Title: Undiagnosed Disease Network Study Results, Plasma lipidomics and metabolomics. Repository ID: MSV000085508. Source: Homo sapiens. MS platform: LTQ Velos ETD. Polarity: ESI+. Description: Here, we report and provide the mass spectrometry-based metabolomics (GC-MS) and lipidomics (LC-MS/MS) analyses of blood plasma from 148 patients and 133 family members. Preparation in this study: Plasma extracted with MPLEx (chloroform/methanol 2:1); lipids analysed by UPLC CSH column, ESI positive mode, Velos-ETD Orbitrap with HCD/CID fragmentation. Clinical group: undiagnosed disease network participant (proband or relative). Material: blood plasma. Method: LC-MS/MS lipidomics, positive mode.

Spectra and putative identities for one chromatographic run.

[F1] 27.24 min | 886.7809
93.0695=5.7% (C7H9+)
95.0851=21.0% (C7H11+)
97.1007=6.8% (C7H13+)
107.0853=5.1% (C8H11+)
109.1009=15.0% (C8H13+)
121.1009=13.6% (C9H13+)
123.1167=10.3% (C9H15+)
135.1167=12.7% (C10H15+)
137.1324=6.3% (C10H17+)
149.1324=8.4% (C11H17+)
251.2366=9.6% (C17H31O+)
263.2366=15.1% (C18H31O+)
265.2523=11.0% (C18H33O+)
587.5032=61.8% (C38H67O4+)
589.5181=100.0% (C38H69O4+)
591.5349=5.6% (C38H71O4+)
599.5031=25.4% (C39H67O4+)
601.5184=56.9% (C39H69O4+)
Interpretation: Level 3: TG 53:4 | C56H100O6 | [M+NH4]+.

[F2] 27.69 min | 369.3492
95.0851=7.1% (C7H11+)
109.1009=9.5% (C8H13+)
123.1166=5.4% (C9H15+)
135.1167=14.1% (C10H15+)
147.1167=19.1% (C11H15+)
149.1322=8.2% (C11H17+)
161.1322=19.3% (C12H17+)
175.1478=9.3% (C13H19+)
189.1637=6.3% (C14H21+)
203.1791=5.9% (C15H23+)
215.1791=7.9% (C16H23+)
229.1947=4.8% (C17H25+)
233.2261=5.3% (C17H29+)
243.2103=7.6% (C18H27+)
257.2260=5.9% (C19H29+)
259.2416=8.0% (C19H31+)
287.2728=5.2% (C21H35+)
369.3508=100.0% (C27H45+ (precursor))
Interpretation: Composition C27H45+; not identified further. Likely class: Steroids and steroid derivatives. Confidence 1.00.

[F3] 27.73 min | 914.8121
95.0851=32.0% (C7H11+)
97.1007=11.5% (C7H13+)
109.1009=28.8% (C8H13+)
121.1008=20.7% (C9H13+)
123.1166=14.7% (C9H15+)
135.1167=20.7% (C10H15+)
149.1322=11.5% (C11H17+)
263.2366=16.0% (C18H31O+)
265.2521=19.4% (C18H33O+)
279.2677=11.7% (C19H35O+)
589.5179=15.8% (C38H69O4+)
591.5337=16.4% (C38H71O4+)
599.5010=10.1% (C39H67O4+)
601.5183=71.7% (C39H69O4+)
603.5341=13.4% (C39H71O4+)
615.5332=100.0% (C40H71O4+)
617.5491=99.4% (C40H73O4+)
627.5331=19.3% (C41H71O4+)
Interpretation: triacylglycerol; TG 55:4; C58H104O6; [M+NH4]+.

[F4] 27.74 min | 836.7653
95.0850=14.3% (C7H11+)
97.1006=5.4% (C7H13+)
109.1008=12.3% (C8H13+)
111.1163=3.9%
121.1009=4.9% (C9H13+)
123.1165=7.2% (C9H15+)
135.1165=4.8% (C10H15+)
225.2207=5.4% (C15H29O+)
239.2365=12.0% (C16H31O+)
265.2520=7.0% (C18H33O+)
313.2730=4.1% (C19H37O3+)
537.4866=56.2% (C34H65O4+)
549.4869=14.3% (C35H65O4+)
551.5024=27.9% (C35H67O4+)
563.5018=100.0% (C36H67O4+)
565.5165=8.6% (C36H69O4+)
577.5181=44.7% (C37H69O4+)
591.5341=7.0% (C38H71O4+)
Interpretation: [M+NH4]+ of TG 49:1, C52H98O6 (rule-based lipid annotation).

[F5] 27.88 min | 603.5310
93.0695=8.0% (C7H9+)
95.0851=36.8% (C7H11+)
97.1008=21.7% (C7H13+)
107.0853=7.8% (C8H11+)
109.1009=26.6% (C8H13+)
111.1165=12.4% (C8H15+)
121.1009=28.4% (C9H13+)
123.1166=11.4% (C9H15+)
135.1167=31.0% (C10H15+)
137.1324=5.6% (C10H17+)
149.1323=16.7% (C11H17+)
153.1272=3.9% (C10H17O+)
163.1478=6.7% (C12H19+)
165.1635=5.6% (C12H21+)
247.2418=17.6% (C18H31+)
265.2523=35.2% (C18H33O+)
266.2556=4.8%
603.5344=100.0% (C39H71O4+ (precursor))
Interpretation: Composition C39H71O4+; not identified further. Likely class: Glycerolipids. Confidence 1.00.

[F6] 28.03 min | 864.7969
551.5021=2.1%
563.5416=6.7%
565.5334=100.0%
577.5187=70.1% (C37H69O4+)
591.5284=88.3%
593.5886=1.4%
605.5229=4.2%
847.7408=8.4%
Interpretation: Level 3: TG 51:1 | C54H102O6 | [M+NH4]+.

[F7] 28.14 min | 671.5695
95.0850=2.3%
109.1008=3.0%
121.1008=1.7% (C9H13+)
135.1165=3.6%
147.1164=6.1%
149.1321=3.6%
161.1320=6.0% (C12H17+)
175.1476=3.4%
189.1638=1.4%
201.1624=1.4%
203.1792=1.5%
215.1783=1.8%
243.2103=2.4%
257.2254=1.5%
259.2413=1.6% (C19H31+)
303.2285=100.0% (C18H32NaO2+)
369.3504=17.4% (C27H45+)
671.5717=78.6% (C45H76NaO2+ (precursor))
Interpretation: C45H76O2, [M+Na]+: CE 18:2 or an isomer (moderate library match).

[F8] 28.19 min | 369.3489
95.0851=4.0% (C7H11+)
109.1009=5.8% (C8H13+)
123.1165=3.3% (C9H15+)
135.1166=9.6% (C10H15+)
147.1165=13.4% (C11H15+)
149.1321=6.2% (C11H17+)
161.1321=14.0% (C12H17+)
175.1478=5.9% (C13H19+)
189.1635=4.5% (C14H21+)
203.1790=3.9% (C15H23+)
215.1790=5.0% (C16H23+)
233.2260=4.2% (C17H29+)
243.2102=5.7% (C18H27+)
257.2257=4.6% (C19H29+)
259.2413=5.2% (C19H31+)
273.2573=3.3% (C20H33+)
287.2726=4.5% (C21H35+)
369.3506=100.0% (C27H45+ (precursor))
Interpretation: Composition C27H45+; not identified further. Likely class: Steroids and steroid derivatives. Confidence 1.00.
